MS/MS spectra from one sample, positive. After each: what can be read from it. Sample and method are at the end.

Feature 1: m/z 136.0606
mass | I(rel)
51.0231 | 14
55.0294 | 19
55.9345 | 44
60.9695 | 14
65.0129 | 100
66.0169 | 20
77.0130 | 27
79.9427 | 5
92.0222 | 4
The ion is C5H6N5+. Retention 0.4 min.

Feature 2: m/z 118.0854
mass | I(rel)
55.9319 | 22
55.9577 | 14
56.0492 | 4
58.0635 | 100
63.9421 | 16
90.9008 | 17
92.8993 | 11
The ion is C5H12NO2+. Retention 0.4 min.

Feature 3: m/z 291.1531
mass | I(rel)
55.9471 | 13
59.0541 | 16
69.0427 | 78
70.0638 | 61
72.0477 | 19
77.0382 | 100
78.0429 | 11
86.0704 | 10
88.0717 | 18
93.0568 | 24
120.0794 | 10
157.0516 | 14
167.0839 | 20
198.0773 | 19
Not annotated. Retention 1.0 min.

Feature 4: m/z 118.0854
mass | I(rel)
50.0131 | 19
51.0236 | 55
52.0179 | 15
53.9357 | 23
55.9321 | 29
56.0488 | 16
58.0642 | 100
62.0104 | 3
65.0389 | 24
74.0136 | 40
The ion is C5H12NO2+. Retention 1.3 min.

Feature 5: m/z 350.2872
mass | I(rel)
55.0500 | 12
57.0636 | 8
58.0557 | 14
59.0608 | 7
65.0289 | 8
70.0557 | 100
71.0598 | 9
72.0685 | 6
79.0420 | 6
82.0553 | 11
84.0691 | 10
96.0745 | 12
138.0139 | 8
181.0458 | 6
No confident match or formula. Retention 1.4 min.

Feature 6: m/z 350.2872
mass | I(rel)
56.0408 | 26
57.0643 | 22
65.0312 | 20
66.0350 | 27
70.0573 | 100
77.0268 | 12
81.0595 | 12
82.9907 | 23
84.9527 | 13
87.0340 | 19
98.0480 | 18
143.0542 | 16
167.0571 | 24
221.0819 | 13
No annotation. Retention 1.5 min.

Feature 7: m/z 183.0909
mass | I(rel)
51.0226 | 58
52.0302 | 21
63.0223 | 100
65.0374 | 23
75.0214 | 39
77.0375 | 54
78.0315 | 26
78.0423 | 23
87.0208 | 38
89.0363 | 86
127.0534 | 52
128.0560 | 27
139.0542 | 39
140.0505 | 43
Likely formula C12H10N2 ([M+H]+, ion C12H11N2+). Retention 1.7 min.
Candidates for C12H10N2 [M+H]+, with the chance of each: 5,10-dihydrophenazine, c1ccc2c(c1)Nc1ccccc1N2, p=7% | 9H-carbazol-3-amine, Nc1ccc2[nH]c3ccccc3c2c1, p=5% | none of these, p=88%

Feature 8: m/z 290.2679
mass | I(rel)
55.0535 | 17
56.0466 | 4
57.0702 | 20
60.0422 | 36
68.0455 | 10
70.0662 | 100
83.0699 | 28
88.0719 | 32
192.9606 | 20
Likely formula C16H35NO3 ([M+H]+, ion C16H36NO3+). Retention 1.7 min.
Candidates for C16H35NO3 [M+H]+, with the chance of each: 2-[decyl-[2-(2-hydroxyethoxy)ethyl]amino]ethanol, CCCCCCCCCCN(CCO)CCOCCO, p=20% | 12-[bis(2-hydroxyethyl)amino]dodecan-1-ol, OCCCCCCCCCCCCN(CCO)CCO, p=4% | 1-[bis(2-hydroxyethyl)amino]dodecan-2-ol, CCCCCCCCCCC(O)CN(CCO)CCO, p=3% | none of these, p=73%

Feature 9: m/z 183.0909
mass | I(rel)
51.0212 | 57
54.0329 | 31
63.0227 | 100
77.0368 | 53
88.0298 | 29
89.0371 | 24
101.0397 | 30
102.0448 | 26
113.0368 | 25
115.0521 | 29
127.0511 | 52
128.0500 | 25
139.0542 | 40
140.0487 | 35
Likely formula C12H10N2 ([M+H]+, ion C12H11N2+). Retention 1.7 min.
Candidates for C12H10N2 [M+H]+, with the chance of each: 5,10-dihydrophenazine, c1ccc2c(c1)Nc1ccccc1N2, p=22% | none of these, p=78%

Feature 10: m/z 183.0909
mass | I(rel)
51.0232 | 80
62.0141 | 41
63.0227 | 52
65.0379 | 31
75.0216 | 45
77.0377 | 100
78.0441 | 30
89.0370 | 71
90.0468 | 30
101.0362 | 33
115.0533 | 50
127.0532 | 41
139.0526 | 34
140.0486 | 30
Likely formula C12H10N2 ([M+H]+, ion C12H11N2+). Retention 1.7 min.
Candidates for C12H10N2 [M+H]+, with the chance of each: 5,10-dihydrophenazine, c1ccc2c(c1)Nc1ccccc1N2, p=7% | 9H-carbazol-3-amine, Nc1ccc2[nH]c3ccccc3c2c1, p=5% | none of these, p=88%

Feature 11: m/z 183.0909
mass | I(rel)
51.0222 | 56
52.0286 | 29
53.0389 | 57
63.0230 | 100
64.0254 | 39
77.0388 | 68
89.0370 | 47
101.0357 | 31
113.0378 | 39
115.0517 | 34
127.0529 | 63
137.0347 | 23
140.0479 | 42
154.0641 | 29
Likely formula C12H10N2 ([M+H]+, ion C12H11N2+). Retention 1.7 min.
Candidates for C12H10N2 [M+H]+, with the chance of each: 5,10-dihydrophenazine, c1ccc2c(c1)Nc1ccccc1N2, p=15% | none of these, p=85%

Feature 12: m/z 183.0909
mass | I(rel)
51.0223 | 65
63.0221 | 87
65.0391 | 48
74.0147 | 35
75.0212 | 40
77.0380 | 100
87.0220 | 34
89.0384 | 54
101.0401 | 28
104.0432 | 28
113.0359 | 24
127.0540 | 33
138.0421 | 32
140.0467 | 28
Likely formula C12H10N2 ([M+H]+, ion C12H11N2+). Retention 1.7 min.
Candidates for C12H10N2 [M+H]+, with the chance of each: 5,10-dihydrophenazine, c1ccc2c(c1)Nc1ccccc1N2, p=15% | 9H-carbazol-3-amine, Nc1ccc2[nH]c3ccccc3c2c1, p=3% | none of these, p=82%

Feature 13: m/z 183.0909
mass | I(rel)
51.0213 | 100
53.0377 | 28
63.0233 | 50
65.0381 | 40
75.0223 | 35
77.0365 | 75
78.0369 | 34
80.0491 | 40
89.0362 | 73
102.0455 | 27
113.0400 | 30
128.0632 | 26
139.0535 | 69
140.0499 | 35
Likely formula C12H10N2 ([M+H]+, ion C12H11N2+). Retention 1.7 min.
Candidates for C12H10N2 [M+H]+, with the chance of each: 5,10-dihydrophenazine, c1ccc2c(c1)Nc1ccccc1N2, p=7% | 9H-carbazol-3-amine, Nc1ccc2[nH]c3ccccc3c2c1, p=5% | none of these, p=88%

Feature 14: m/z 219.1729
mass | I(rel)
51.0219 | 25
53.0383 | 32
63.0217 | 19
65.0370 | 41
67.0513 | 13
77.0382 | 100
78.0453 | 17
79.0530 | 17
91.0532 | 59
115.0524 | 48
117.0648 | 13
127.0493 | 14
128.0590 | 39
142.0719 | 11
The ion is C15H23O+. Retention 1.7 min.

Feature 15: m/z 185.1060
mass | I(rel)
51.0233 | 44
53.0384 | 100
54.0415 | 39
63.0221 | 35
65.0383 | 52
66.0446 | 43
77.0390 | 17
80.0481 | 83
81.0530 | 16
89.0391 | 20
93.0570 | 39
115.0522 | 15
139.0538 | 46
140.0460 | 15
Likely formula C12H12N2 ([M+H]+, ion C12H13N2+). Retention 1.8 min.

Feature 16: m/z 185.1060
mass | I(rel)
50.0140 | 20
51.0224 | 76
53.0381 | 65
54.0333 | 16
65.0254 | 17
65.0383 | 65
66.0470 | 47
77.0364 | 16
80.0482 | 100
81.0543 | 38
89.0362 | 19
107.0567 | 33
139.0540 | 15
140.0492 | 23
Likely formula C12H12N2 ([M+H]+, ion C12H13N2+). Retention 1.8 min.

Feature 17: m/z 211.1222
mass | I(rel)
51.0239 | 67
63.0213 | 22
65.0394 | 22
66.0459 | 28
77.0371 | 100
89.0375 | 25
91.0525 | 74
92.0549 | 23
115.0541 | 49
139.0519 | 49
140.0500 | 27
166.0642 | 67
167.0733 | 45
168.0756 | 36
Likely formula C14H14N2 ([M+H]+, ion C14H15N2+). Retention 1.8 min.
Candidates for C14H14N2 [M+H]+, with the chance of each: N,N-diphenylaziridin-1-amine, c1ccc(N(c2ccccc2)N2CC2)cc1, p=7% | 2-ethenyl-1,1-diphenylhydrazine, C=CNN(c1ccccc1)c1ccccc1, p=5% | none of these, p=88%

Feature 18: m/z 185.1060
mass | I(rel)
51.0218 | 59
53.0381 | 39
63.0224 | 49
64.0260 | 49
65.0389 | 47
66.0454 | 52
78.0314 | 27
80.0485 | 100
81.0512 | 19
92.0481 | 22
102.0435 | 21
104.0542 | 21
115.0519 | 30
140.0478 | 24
Likely formula C12H12N2 ([M+H]+, ion C12H13N2+). Retention 1.8 min.

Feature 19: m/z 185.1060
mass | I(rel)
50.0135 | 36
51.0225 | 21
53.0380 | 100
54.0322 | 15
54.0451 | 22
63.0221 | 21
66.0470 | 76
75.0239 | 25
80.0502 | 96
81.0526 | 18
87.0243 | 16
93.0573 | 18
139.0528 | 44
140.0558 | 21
Likely formula C12H12N2 ([M+H]+, ion C12H13N2+). Retention 1.8 min.

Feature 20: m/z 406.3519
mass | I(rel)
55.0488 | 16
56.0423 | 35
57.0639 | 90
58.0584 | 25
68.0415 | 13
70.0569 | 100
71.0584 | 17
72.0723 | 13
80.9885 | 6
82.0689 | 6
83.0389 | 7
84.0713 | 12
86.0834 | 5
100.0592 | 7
Not annotated. Retention 2.0 min.

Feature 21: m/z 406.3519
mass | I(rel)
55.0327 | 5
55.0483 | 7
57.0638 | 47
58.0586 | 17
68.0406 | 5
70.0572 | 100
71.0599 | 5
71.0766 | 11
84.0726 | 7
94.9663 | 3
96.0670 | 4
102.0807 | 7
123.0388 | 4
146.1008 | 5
No confident match or formula. Retention 2.0 min.

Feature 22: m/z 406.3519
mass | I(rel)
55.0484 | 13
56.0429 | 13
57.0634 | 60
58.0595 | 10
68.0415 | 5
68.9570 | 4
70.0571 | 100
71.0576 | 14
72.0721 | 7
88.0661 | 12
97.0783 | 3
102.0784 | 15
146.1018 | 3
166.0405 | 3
Not annotated. Retention 2.0 min.

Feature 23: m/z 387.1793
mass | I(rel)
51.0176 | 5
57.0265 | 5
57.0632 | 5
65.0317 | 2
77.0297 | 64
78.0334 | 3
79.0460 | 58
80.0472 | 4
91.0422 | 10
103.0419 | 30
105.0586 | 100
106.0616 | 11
Unassigned. Retention 2.0 min.

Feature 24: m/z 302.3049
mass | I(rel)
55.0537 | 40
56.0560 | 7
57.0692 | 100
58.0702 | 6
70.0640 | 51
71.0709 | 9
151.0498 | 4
The ion is C18H40NO2+. Retention 2.1 min.
Candidates for C18H39NO2 [M+H]+, with the chance of each: 2,2'-(Tetradecylimino)diethanol, CCCCCCCCCCCCCCN(CCO)CCO, p=12% | none of these, p=88%

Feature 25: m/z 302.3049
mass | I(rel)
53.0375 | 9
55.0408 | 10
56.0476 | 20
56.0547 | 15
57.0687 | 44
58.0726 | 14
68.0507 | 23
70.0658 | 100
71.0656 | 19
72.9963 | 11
Likely formula C18H39NO2 ([M+H]+, ion C18H40NO2+). Retention 2.2 min.
Candidates for C18H39NO2 [M+H]+, with the chance of each: 2,2'-(Tetradecylimino)diethanol, CCCCCCCCCCCCCCN(CCO)CCO, p=10% | none of these, p=90%

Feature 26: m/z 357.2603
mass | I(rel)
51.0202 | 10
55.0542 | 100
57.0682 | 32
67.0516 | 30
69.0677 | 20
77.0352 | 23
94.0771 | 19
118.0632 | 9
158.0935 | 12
Likely formula C20H36O5 ([M+H]+, ion C20H37O5+). Retention 2.4 min.

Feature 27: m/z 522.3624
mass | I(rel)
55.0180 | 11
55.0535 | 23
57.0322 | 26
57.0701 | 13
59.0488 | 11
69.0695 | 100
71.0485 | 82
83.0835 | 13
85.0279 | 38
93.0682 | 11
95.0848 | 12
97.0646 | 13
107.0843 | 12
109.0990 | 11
Likely formula C26H48O9 ([M+NH4]+, ion C26H52NO9+). Likely class: Fatty Acyls. Retention 2.4 min.
Candidates for C26H48O9 [M+NH4]+, with the chance of each: Rha-C10-C10, CCCCCCCC(CC(=O)O)OC(=O)CC(CCCCCCC)OC1OC(C)C(O)C(O)C1O, p=30% | none of these, p=70%

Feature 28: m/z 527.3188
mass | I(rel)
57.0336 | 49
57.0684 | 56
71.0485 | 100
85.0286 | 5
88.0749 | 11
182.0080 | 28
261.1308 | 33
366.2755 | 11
Likely formula C26H48O9 ([M+Na]+, ion C26H48NaO9+). Another ion of the same compound would help confirm this. Retention 2.4 min.

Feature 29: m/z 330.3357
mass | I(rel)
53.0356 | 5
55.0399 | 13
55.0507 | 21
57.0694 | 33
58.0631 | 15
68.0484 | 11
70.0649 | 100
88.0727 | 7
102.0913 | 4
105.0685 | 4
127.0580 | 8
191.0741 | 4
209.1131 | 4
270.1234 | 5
The ion is C20H44NO2+. Retention 2.4 min.

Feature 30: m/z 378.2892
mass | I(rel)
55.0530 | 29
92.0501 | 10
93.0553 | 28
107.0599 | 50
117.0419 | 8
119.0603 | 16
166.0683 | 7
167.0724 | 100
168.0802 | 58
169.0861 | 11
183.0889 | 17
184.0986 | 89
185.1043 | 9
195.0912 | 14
Unknown. Retention 2.4 min.

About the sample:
Organism: Antarctic bacteria
Instrument: Agilent QTOF
Preparation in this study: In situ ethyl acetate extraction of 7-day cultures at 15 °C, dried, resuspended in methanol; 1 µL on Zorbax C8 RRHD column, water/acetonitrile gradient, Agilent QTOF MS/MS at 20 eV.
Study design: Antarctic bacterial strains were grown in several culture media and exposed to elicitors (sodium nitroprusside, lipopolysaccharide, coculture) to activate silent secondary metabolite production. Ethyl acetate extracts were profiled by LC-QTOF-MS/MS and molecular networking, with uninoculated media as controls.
Medium: ES
Treatment: sodium nitroprusside (SNP)
Title: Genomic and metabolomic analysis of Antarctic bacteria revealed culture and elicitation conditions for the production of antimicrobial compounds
Tags: Metabolome, Antarctic, Bacteria
